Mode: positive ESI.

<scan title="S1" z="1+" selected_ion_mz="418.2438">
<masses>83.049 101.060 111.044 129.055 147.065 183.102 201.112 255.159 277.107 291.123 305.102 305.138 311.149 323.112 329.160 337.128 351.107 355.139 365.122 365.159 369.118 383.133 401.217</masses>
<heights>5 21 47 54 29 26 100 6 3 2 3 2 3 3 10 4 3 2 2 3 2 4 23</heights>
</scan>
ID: The ion is C20H36NO8+. (p = 1.00). Retention time: 5.2 min.

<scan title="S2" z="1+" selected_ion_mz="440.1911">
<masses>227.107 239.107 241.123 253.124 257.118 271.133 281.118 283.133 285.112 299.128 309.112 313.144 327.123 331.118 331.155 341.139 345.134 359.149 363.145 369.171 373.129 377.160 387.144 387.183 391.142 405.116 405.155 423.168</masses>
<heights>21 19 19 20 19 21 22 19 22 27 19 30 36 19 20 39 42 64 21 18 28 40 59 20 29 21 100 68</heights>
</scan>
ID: Ion C21H30NO9+, likely [M+NH4]+ of C21H26O9; structure open. (p = 0.95). Retention time: 5.3 min.

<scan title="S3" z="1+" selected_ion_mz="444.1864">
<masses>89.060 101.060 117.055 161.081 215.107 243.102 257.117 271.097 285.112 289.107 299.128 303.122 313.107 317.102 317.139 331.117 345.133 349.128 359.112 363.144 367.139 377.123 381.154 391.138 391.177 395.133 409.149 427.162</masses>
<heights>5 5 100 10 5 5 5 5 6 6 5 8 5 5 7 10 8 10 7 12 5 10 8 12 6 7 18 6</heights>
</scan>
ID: Ion C20H30NO10+, likely [M+NH4]+ of C20H26O10; structure open. (p = 0.99). Retention time: 5.3 min.

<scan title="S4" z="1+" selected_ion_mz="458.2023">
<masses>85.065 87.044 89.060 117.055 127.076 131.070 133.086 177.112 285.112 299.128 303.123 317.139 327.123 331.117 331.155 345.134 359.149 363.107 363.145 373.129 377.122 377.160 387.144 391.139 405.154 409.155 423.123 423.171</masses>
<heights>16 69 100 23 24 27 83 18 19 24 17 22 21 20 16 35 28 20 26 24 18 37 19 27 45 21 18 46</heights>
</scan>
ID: Ion C21H32NO10+, likely [M+NH4]+ of C21H28O10; structure open. (p = 0.96). Retention time: 5.3 min.

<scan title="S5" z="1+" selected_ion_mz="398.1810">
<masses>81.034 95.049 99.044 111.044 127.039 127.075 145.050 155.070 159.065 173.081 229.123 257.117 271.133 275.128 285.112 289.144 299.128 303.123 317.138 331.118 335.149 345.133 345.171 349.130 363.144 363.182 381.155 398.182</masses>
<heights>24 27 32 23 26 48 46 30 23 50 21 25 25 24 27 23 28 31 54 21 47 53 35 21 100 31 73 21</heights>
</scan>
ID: Ion C19H28NO8+, likely [M+NH4]+ of C19H24O8; structure open. (p = 0.92). Retention time: 5.3 min.

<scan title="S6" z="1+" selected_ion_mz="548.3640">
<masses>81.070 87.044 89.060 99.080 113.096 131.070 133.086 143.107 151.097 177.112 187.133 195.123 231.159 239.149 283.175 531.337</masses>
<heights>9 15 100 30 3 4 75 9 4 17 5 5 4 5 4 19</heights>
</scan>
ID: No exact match. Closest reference: undecaethylene glycol, OCCOCCOCCOCCOCCOCCOCCOCCOCCOCCOCCO ([M+NH4]+ 520.3328), shifted by +28.0313 (+C2H4). Ion C24H54NO12+, neutral C24H50O12. The formula is firmer than the structure. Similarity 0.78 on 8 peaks. Retention time: 5.3 min.

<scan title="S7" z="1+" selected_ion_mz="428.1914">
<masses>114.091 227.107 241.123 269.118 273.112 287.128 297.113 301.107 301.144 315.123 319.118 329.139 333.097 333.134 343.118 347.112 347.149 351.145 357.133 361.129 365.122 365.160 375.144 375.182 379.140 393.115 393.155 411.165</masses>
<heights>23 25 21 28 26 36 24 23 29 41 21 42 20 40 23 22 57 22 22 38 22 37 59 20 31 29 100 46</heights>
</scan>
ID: The ion is C20H30NO9+. (p = 1.00). Retention time: 5.3 min.

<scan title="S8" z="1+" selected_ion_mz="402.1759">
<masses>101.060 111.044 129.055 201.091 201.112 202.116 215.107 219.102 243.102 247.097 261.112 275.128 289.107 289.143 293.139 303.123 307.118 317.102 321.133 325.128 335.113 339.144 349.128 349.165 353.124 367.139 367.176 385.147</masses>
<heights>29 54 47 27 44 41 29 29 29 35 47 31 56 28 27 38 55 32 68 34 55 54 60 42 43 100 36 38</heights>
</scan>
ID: Ion C18H28NO9+, likely [M+NH4]+ of C18H24O9; structure open. (p = 0.97). Retention time: 5.3 min.

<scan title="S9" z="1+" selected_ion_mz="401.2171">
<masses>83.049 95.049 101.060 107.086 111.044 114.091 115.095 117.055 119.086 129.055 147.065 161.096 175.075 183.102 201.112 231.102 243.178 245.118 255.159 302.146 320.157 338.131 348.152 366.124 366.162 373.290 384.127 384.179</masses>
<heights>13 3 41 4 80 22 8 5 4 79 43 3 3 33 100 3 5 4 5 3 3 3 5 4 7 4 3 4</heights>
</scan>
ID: The ion is C20H33O8+. Class: Carboxylic acids and derivatives. (p = 1.00). Retention time: 5.3 min.

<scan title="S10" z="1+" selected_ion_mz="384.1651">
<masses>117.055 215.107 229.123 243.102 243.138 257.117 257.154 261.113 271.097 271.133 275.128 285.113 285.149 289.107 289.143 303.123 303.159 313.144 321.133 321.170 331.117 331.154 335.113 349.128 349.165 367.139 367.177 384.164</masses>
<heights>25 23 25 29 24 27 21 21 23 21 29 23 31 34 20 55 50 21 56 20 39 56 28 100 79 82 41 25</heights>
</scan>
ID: Ion C18H26NO8+, likely [M+NH4]+ of C18H22O8; structure open. (p = 0.98). Retention time: 5.3 min.

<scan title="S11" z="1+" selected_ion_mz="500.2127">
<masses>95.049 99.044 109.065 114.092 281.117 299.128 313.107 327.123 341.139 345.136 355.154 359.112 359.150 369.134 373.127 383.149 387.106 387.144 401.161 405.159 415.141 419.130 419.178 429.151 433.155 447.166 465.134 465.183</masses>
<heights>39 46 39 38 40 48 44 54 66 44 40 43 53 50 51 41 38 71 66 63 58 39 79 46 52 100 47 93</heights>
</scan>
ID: The ion is C23H34NO11+. (p = 0.99). Retention time: 5.3 min.

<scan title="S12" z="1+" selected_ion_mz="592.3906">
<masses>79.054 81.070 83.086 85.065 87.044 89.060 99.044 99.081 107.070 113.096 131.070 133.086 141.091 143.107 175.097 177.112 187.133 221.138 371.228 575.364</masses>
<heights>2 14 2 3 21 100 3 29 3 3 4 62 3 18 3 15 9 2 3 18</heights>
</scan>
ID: Ion C26H58NO13+, likely [M+NH4]+ of C26H54O13; structure open. (p = 0.99). Retention time: 5.3 min.

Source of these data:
Source given for the study: environmental samples
MS platform: Q Exactive
Study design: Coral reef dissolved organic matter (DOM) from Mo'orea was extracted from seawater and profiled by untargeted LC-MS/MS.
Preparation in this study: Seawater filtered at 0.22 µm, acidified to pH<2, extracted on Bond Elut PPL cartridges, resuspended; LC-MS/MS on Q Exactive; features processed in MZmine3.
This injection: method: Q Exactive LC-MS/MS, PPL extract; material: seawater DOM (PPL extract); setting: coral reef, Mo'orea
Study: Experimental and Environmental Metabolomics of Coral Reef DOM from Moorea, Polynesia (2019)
